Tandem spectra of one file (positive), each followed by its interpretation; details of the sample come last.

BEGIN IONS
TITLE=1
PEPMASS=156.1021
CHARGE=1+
139.075 100 C8H11O2+
67.055 29 C5H7+
95.085 29 C7H11+
156.102 21 C8H14NO2+ precursor
111.080 11 C7H11O+
115.964 11
93.070 8 C7H9+
72.938 8
140.079 7
113.964 5
72.081 5 C4H10N+
114.966 5
74.097 4 C4H12N+
130.063 4
END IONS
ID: Ion formula C8H14NO2+; adduct and structure open. Estimated probability 0.99. Observed at 2.1 min.

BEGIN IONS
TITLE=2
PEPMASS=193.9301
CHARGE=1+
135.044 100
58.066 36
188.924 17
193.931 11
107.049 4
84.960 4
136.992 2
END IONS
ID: Unassigned. Observed at 1.6 min.

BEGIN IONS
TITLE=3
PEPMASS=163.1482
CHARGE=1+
163.148 100 C12H19+ precursor
107.086 85 C8H11+
93.070 36 C7H9+
121.101 34 C9H13+
81.070 24 C6H9+
95.086 17 C7H11+
135.117 17 C10H15+
69.070 12 C5H9+
139.982 9
79.055 7 C6H7+
113.964 5
116.966 5
91.054 4 C7H7+
83.086 4 C6H11+
END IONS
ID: Ion formula C12H19+; adduct and structure open. Estimated probability 0.99. Observed at 2.6 min.

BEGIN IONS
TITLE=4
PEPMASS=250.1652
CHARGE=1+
232.155 100 C11H22NO4+
176.092 12 C7H14NO4+
214.144 10 C11H20NO3+
232.121 10
250.168 9 C11H24NO5+ precursor
100.112 8 C6H14N+
233.158 6
214.107 5
188.925 4
74.060 3
186.113 3
136.062 3
170.914 3
101.060 3
END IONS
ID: Ion C11H24NO5+, likely [M+H]+ of C11H23NO5; structure open. Estimated probability 0.94. Observed at 0.5 min.
Ranked candidates for C11H23NO5 [M+H]+: 0.09 3,4,5,6-tetrahydroxy-2-(pentylamino)hexanal, CCCCCNC(C=O)C(O)C(O)C(O)CO; 0.04 CC(C)CCNCC1OC(O)(CO)C(O)C1O; 0.03 CC(C)CCNC(C=O)C(O)C(O)C(O)CO (in silico); 0.84 none of these

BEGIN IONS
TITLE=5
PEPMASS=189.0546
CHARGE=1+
161.060 100 C10H9O2+
189.055 15 C11H9O3+ precursor
162.053 10
161.097 4
END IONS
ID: Ion formula C11H9O3+; adduct and structure open. Estimated probability 1.00. Observed at 2.3 min.

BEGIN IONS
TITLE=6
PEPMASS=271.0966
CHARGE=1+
123.044 100 C7H7O2+
161.060 41 C10H9O2+
271.095 35 C16H15O4+ precursor
58.066 14
84.012 8
78.031 7
END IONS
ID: Ion formula C16H15O4+; adduct and structure open. Estimated probability 0.98. Observed at 2.2 min.

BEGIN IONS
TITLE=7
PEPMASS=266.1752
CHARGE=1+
266.175 100 C15H24NO3+ precursor
100.076 54 C5H10NO+
107.049 10 C7H7O+
204.139 8 C13H18NO+
118.086 4 C5H12NO2+
219.245 3
166.086 2 C9H12NO2+
201.903 2
END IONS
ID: Ion formula C15H24NO3+; adduct and structure open. Estimated probability 1.00. Observed at 2.5 min.

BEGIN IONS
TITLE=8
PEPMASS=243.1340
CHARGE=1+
86.097 100 C5H12N+
84.045 72 C4H6NO+
132.102 60 C6H14NO2+
197.128 56 C10H17N2O2+
70.065 18 C4H8N+
102.092 13 C5H12NO+
243.134 11 C11H19N2O4+ precursor
141.066 9 C6H9N2O2+
217.260 7
END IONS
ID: Ion formula C11H19N2O4+; adduct and structure open. Estimated probability 1.00. Observed at 2.2 min.

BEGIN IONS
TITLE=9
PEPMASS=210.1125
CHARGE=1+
210.112 100 C11H16NO3+ precursor
110.060 74 C6H8NO+
101.060 41 C5H9O2+
55.055 23 C4H7+
187.917 16
205.928 12
83.049 10 C5H7O+
124.076 8 C7H10NO+
192.065 8
87.044 7 C4H7O2+
192.102 7 C11H14NO2+
164.107 6 C10H14NO+
150.055 5 C8H8NO2+
152.070 5 C8H10NO2+
END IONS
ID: Ion formula C11H16NO3+; adduct and structure open. Estimated probability 0.99. Observed at 0.5 min.

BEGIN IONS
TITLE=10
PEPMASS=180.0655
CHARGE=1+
108.044 100 C6H6NO+
152.071 59 C8H10NO2+
134.060 49 C8H8NO+
106.065 19 C7H8N+
180.065 14 C9H10NO3+ precursor
80.050 10 C5H6N+
174.986 6
161.109 6
104.974 5
125.063 5
135.063 5
53.020 3
END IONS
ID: Ion formula C9H10NO3+; adduct and structure open. Estimated probability 1.00. Observed at 1.1 min.
Ranked candidates: 0.17 2-[2-formyl-5-(hydroxymethyl)pyrrol-1-yl]propanoic acid, CC(C(=O)O)n1c(C=O)ccc1CO as [M+H-H2O]+ (in silico); 0.04 CC1C(=O)OCc2ccc(C=O)n21 as [M+H]+; 0.79 none of these

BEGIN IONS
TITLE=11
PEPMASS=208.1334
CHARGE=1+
208.133 100 C12H18NO2+ precursor
108.081 63 C7H10N+
101.060 19 C5H9O2+
149.060 10 C9H9O2+
55.055 9 C4H7+
165.065 8
162.055 7
122.096 6 C8H12N+
161.060 5
83.049 5 C5H7O+
87.044 4 C4H7O2+
137.025 3
58.066 3
END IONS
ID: Ion formula C12H18NO2+; adduct and structure open. Estimated probability 1.00. Observed at 0.6 min.

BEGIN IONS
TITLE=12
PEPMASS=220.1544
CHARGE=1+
202.144 100 C10H20NO3+
220.155 26 C10H22NO4+ precursor
146.081 17 C6H12NO3+
100.112 9 C6H14N+
72.081 8 C4H10N+
74.060 6 C3H8NO+
88.112 6 C5H14N+
175.087 6
203.148 6
156.102 5 C8H14NO2+
130.123 5 C7H16NO+
72.045 5 C3H6NO+
142.123 4 C8H16NO+
60.045 4 C2H6NO+
END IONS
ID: Ion C10H22NO4+, likely [M+H]+ of C10H21NO4; structure open. Estimated probability 0.95. Observed at 0.4 min.

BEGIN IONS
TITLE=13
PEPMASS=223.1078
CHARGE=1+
120.081 100 C8H10N+
166.086 55 C9H12NO2+
177.102 19 C10H13N2O+
124.076 16 C7H10NO+
101.060 12 C5H9O2+
122.097 10 C8H12N+
55.055 6 C4H7+
199.997 6
154.944 5
121.064 5 C8H9O+
103.054 5 C8H7+
137.162 4
59.050 4
END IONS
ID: Glycyl-phenylalanine, NCC(=O)NC(Cc1ccccc1)C(=O)O or a close isomer (C11H14N2O3, [M+H]+). Estimated probability 0.90. Observed at 0.8 min.
Ranked candidates for C11H14N2O3 [M+H]+: 0.90 Glycyl-phenylalanine, NCC(=O)NC(Cc1ccccc1)C(=O)O; 0.10 none of these

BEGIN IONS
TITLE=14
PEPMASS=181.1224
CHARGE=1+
163.112 100 C11H15O+
121.101 69 C9H13+
181.122 45 C11H17O2+ precursor
125.060 39 C7H9O2+
81.070 34 C6H9+
163.148 31
135.117 24 C10H15+
107.086 24 C8H11+
93.070 23 C7H9+
83.049 21 C5H7O+
145.101 17 C11H13+
79.055 17 C6H7+
140.069 16
123.042 14
END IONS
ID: Ion C11H17O2+, likely [M+H]+ of C11H16O2; structure open. Estimated probability 0.86. Observed at 2.6 min.
Ranked candidates for C11H16O2 [M+H]+: 0.30 Dihydroactinidiolide, CC1(C)CCCC2(C)OC(=O)C=C12; 0.05 4-(4-methylpent-3-enyl)-2,3-dihydropyran-6-one, CC(C)=CCCC1=CC(=O)OCC1; 0.65 none of these

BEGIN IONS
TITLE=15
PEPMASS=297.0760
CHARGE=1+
279.065 100 C17H11O4+
253.086 72 C16H13O3+
235.076 43 C16H11O2+
144.057 32 C10H8O+•
297.076 23 C17H13O5+ precursor
207.081 17 C15H11O+
143.049 10 C10H7O+
217.064 10
254.091 5
225.091 5 C15H13O2+
251.069 5
179.086 5 C14H11+
115.054 5 C9H7+
189.071 5 C15H9+
END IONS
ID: Ion C17H13O5+, likely [M+H]+ of C17H12O5; structure open. Estimated probability 0.99. Observed at 2.2 min.

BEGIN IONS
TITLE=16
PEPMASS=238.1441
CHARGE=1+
238.144 100 C13H20NO3+ precursor
138.091 39 C8H12NO+
101.060 27 C5H9O2+
120.081 23 C8H10N+
179.070 19 C10H11O3+
55.055 12 C4H7+
138.055 11 C7H8NO2+
136.076 8 C8H10NO+
220.096 8
178.086 6 C10H12NO2+
84.081 5 C5H10N+
152.107 5 C9H14NO+
161.059 5 C10H9O2+
87.044 5 C4H7O2+
END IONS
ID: Ion formula C13H20NO3+; adduct and structure open. Estimated probability 0.99. Observed at 0.5 min.
Ranked candidates for C13H19NO3 [M+H]+: 0.38 7-Angelylretronecine, CC=C(C)C(=O)OC1CCN2CC=C(CO)C12; 0.07 CC=C(C)C(=O)OCC1=CCN2CCC(O)C12; 0.06 CC=C(C)C(=O)OCC1=CCN2CC(O)CC12; 0.05 CC=C(C)C(=O)OC1CC2C(CO)=CCN2C1; 0.44 none of these

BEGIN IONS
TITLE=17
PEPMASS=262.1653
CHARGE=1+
184.133 100 C10H18NO2+
116.071 44 C5H10NO2+
262.165 40 C12H24NO5+ precursor
120.081 30 C8H10N+
226.144 23 C12H20NO3+
182.154 18 C11H20NO+
88.039 11 C3H6NO2+
166.123 10 C10H16NO+
202.144 10 C10H20NO3+
70.066 9 C4H8N+
244.154 9 C12H22NO4+
138.129 6 C9H16N+
161.986 4
95.972 4
END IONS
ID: Ion C12H24NO5+, likely [M+H]+ of C12H23NO5; structure open. Estimated probability 0.99. Observed at 2.1 min.

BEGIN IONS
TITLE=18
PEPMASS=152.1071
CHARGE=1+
91.054 100 C7H7+
117.070 60 C9H9+
152.107 20 C9H14NO+ precursor
124.076 17 C7H10NO+
110.035 13
111.969 10
96.044 7 C5H6NO+
83.049 7 C5H7O+
125.060 7
105.070 5 C8H9+
79.054 5 C6H7+
128.045 5
129.979 4
134.096 4 C9H12N+
END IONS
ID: Ion formula C9H14NO+; adduct and structure open. Estimated probability 1.00. Observed at 0.6 min.

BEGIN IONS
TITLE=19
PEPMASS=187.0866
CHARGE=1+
187.086 100 C11H11N2O+ precursor
146.060 58 C9H8NO+
144.081 10 C10H10N+
118.065 9 C8H8N+
170.060 6 C11H8NO+
181.953 3
71.049 3 C4H7O+
55.935 3
END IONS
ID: Ion formula C11H11N2O+; adduct and structure open. Estimated probability 1.00. Observed at 1.0 min.

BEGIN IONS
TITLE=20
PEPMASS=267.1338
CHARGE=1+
150.055 100 C8H8NO2+
267.134 35 C13H19N2O4+ precursor
136.062 23
116.071 12 C5H10NO2+
101.060 12 C5H9O2+
167.081 10 C8H11N2O2+
98.060 8 C5H8NO+
55.055 7 C4H7+
168.066 7 C8H10NO3+
120.081 6 C8H10N+
151.059 5
87.044 4
83.049 4
152.057 3
END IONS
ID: Ion formula probably C13H19N2O4+. This ion alone may not settle the call. Estimated probability 0.79. Observed at 0.4 min.

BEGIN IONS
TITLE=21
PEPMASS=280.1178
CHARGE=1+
234.113 100 C13H16NO3+
120.081 68 C8H10N+
128.071 65 C6H10NO2+
262.107 56 C14H16NO4+
280.119 53 C14H18NO5+ precursor
132.081 34 C9H10N+
131.058 30
216.102 23 C13H14NO2+
91.054 22 C7H7+
130.065 19 C9H8N+
198.091 18 C13H12NO+
156.081 17 C11H10N+
87.032 16
144.081 16 C10H10N+
END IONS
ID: Ion formula C14H18NO5+; adduct and structure open. Estimated probability 0.99. Observed at 0.5 min.
Ranked candidates for C14H19NO6 [M+H-H2O]+: 0.27 O=C(O)C(Cc1ccccc1)NCC(=O)C(O)C(O)CO; 0.11 O=C(O)C(Cc1ccccc1)NCC1(O)OCC(O)C1O; 0.62 none of these

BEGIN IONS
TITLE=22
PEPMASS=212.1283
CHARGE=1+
112.076 100 C6H10NO+
194.118 54 C11H16NO2+
212.128 44 C11H18NO3+ precursor
166.123 33 C10H16NO+
101.060 20 C5H9O2+
84.960 17
55.055 11 C4H7+
95.049 7 C6H7O+
83.050 7 C5H7O+
193.931 6
100.076 6 C5H10NO+
133.101 5 C10H13+
65.065 5
END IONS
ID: Ion formula C11H18NO3+; adduct and structure open. Estimated probability 1.00. Observed at 2.2 min.

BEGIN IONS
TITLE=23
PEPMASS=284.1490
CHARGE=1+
266.139 100 C14H20NO4+
105.070 46 C8H9+
134.096 25 C9H12N+
267.139 14
284.148 12 C14H22NO5+ precursor
136.063 11
248.126 10
105.004 7
117.070 7 C9H9+
66.990 5
98.118 5
END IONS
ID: Ion C14H22NO5+, likely [M+H]+ of C14H21NO5; structure open. Estimated probability 0.97. Observed at 0.6 min.
Ranked candidates for C14H21NO5 [M+H]+: 0.14 3,4,5,6-tetrahydroxy-2-(2-phenylethylamino)hexanal, O=CC(NCCc1ccccc1)C(O)C(O)C(O)CO; 0.05 OCC1OC(O)(CNCCc2ccccc2)C(O)C1O (in silico); 0.05 OC1COC(O)(CNCCc2ccccc2)C(O)C1O (in silico); 0.03 OCC1(O)OC(CNCCc2ccccc2)C(O)C1O; 0.73 none of these

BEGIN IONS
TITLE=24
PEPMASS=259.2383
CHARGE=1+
259.238 100 C14H31N2O2+ precursor
241.228 29 C14H29N2O+
140.144 27 C9H18N+
86.096 26 C5H12N+
84.081 16 C5H10N+
170.154 12 C10H20NO+
98.097 9 C6H12N+
158.154 8 C9H20NO+
85.065 6 C5H9O+
242.176 5
187.182 5
157.170 5 C9H21N2+
72.081 4 C4H10N+
248.977 4
END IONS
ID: Ion C14H31N2O2+, likely [M+H]+ of C14H30N2O2; structure open. Estimated probability 0.86. Observed at 2.2 min.

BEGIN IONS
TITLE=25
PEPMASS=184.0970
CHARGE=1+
138.091 100 C8H12NO+
102.091 52 C5H12NO+
166.086 35 C9H12NO2+
178.970 32
184.097 30 C9H14NO3+ precursor
101.060 27 C5H9O2+
84.045 27 C4H6NO+
55.055 13 C4H7+
124.075 8 C7H10NO+
138.127 7
166.098 6
110.096 6 C7H12N+
83.049 5 C5H7O+
166.050 5
END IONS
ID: Ion formula C9H14NO3+; adduct and structure open. Estimated probability 1.00. Observed at 0.6 min.

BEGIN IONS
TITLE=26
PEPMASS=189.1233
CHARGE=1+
86.097 100 C5H12N+
143.118 57 C7H15N2O+
132.102 41 C6H14NO2+
160.076 22
75.055 19 C2H7N2O+
162.091 18
100.076 10 C5H10NO+
69.070 6 C5H9+
142.086 5 C7H12NO2+
144.122 5
172.134 5
95.060 4 C5H7N2+
172.096 4 C8H14NO3+
130.086 4 C6H12NO2+
END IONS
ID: Ion C8H17N2O3+, likely [M+H]+ of C8H16N2O3; structure open. Estimated probability 0.93. Observed at 0.5 min.
Ranked candidates for C8H16N2O3 [M+H]+: 0.15 Gly-Ile, CCC(C)C(NC(=O)CN)C(=O)O; 0.12 Gly-Leu, CC(C)CC(NC(=O)CN)C(=O)O; 0.73 none of these

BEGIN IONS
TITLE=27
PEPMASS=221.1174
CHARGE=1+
175.112 100 C12H15O+
221.117 89 C13H17O3+ precursor
147.117 58 C11H15+
121.065 39 C8H9O+
133.101 28 C10H13+
161.060 23 C10H9O2+
107.085 23 C8H11+
119.086 21 C9H11+
159.118 19 C12H15+
90.977 16
203.105 13
56.965 11
161.096 10 C11H13O+
105.070 7 C8H9+
END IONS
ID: Ion C13H17O3+, likely [M+H]+ of C13H16O3; structure open. Estimated probability 0.86. Observed at 2.5 min.
Ranked candidates for C13H16O3 [M+H]+: 0.13 7a-but-1-enyl-3a-methyl-4,5-dihydro-2-benzofuran-1,3-dione, CCC=CC12C=CCCC1(C)C(=O)OC2=O; 0.04 3,3,4-tris(prop-1-enyl)oxolane-2,5-dione, CC=CC1C(=O)OC(=O)C1(C=CC)C=CC; 0.03 CC12CC=C3CCCCC3C1C(=O)OC2=O; 0.80 none of these

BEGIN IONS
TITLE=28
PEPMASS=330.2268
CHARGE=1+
116.107 100 C6H14NO+
330.228 39 C17H32NO5+ precursor
123.117 24 C9H15+
81.070 11 C6H9+
270.170 8 C14H24NO4+
76.076 7 C3H10NO+
311.353 7
72.081 6 C4H10N+
58.007 6
117.075 5
132.927 5
64.943 5
END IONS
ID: Ion C17H32NO5+, likely [M+H]+ of C17H31NO5; structure open. Likely class: Fatty Acyls. Estimated probability 0.93. Observed at 2.6 min.
Ranked candidates for C17H31NO5 [M+H]+: 0.09 COCCN1C(C)(C)CC(OC(=O)CCCC(=O)O)CC1(C)C (in silico); 0.06 COCCN1C(C)(C)CC(OC(=O)CCC(=O)OC)CC1(C)C (in silico); 0.85 none of these

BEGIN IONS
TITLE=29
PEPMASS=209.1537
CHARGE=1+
163.148 100 C12H19+
107.086 48 C8H11+
209.153 27 C13H21O2+ precursor
121.101 26 C9H13+
55.055 19 C4H7+
101.060 19 C5H9O2+
108.044 19
93.070 18 C7H9+
135.117 13 C10H15+
95.086 12 C7H11+
109.102 12 C8H13+
122.060 11
120.081 10
180.101 10
END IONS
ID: Ion formula C13H21O2+; adduct and structure open. Estimated probability 1.00. Observed at 2.5 min.

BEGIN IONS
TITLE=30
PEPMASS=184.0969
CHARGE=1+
124.076 100 C7H10NO+
184.097 60 C9H14NO3+ precursor
138.091 33 C8H12NO+
166.086 28 C9H12NO2+
110.060 15 C6H8NO+
150.026 14
84.960 6
125.079 5
123.080 5 C8H11O+
96.080 5 C6H10N+
122.096 3
179.826 3
95.086 3
173.785 3
END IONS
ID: Ion C9H14NO3+, likely [M+H]+ of C9H13NO3; structure open. Estimated probability 0.91. Observed at 2.4 min.
Ranked candidates for C9H13NO3 [M+H]+: 0.07 CC1(C)OC(=O)C2C(=O)NCCC21; 0.04 O=C(O)CC12CCCN1C(=O)CC2 (in silico); 0.89 none of these

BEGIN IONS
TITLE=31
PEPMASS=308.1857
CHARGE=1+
308.186 100 C17H26NO4+ precursor
208.133 24 C12H18NO2+
190.123 22 C12H16NO+
101.060 9 C5H9O2+
55.055 6 C4H7+
83.049 5 C5H7O+
281.080 3
147.043 3 C9H7O2+
291.067 3
278.278 3
263.069 3
245.231 2
59.050 2 C3H7O+
60.961 2
END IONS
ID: Ion formula C17H26NO4+; adduct and structure open. Estimated probability 0.93. Observed at 2.5 min.

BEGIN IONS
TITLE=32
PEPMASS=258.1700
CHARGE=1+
258.171 100 C13H24NO4+ precursor
128.107 31 C7H14NO+
100.076 30 C5H10NO+
174.113 19 C8H16NO3+
214.143 16 C11H20NO3+
114.091 15 C6H12NO+
97.065 11 C6H9O+
101.060 11 C5H9O2+
140.069 9
156.102 8 C8H14NO2+
240.159 8 C13H22NO3+
72.081 8 C4H10N+
70.066 8 C4H8N+
116.071 7 C5H10NO2+
END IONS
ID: Ion formula C13H24NO4+; adduct and structure open. Estimated probability 0.93. Observed at 0.5 min.

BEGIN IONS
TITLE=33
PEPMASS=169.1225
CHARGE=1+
109.065 100 C7H9O+
81.070 58 C6H9+
85.065 39 C5H9O+
123.080 38 C8H11O+
133.101 38 C10H13+
151.111 34 C10H15O+
71.049 31 C4H7O+
111.081 27 C7H11O+
69.034 20 C4H5O+
79.054 19 C6H7+
146.982 19
56.965 18
111.044 16 C6H7O2+
96.857 13
END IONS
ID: Ion formula C10H17O2+; adduct and structure open. Estimated probability 1.00. Observed at 2.4 min.

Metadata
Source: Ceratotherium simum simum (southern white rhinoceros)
Instrument: Q Exactive
Preparation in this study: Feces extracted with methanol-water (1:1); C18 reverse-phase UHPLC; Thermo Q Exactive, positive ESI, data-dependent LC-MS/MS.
Sample: health: healthy; sex: female; extract: methanol-water (1:1); setting: zoo; latitude and longitude as deposited: 32.88 N, 117.23 W; material: feces; method: C18 reverse phase, positive ESI, Q Exactive
Dataset: SD Zoo - Rhino fecal samples 2019
Tags: Rhino, fecal
Accession: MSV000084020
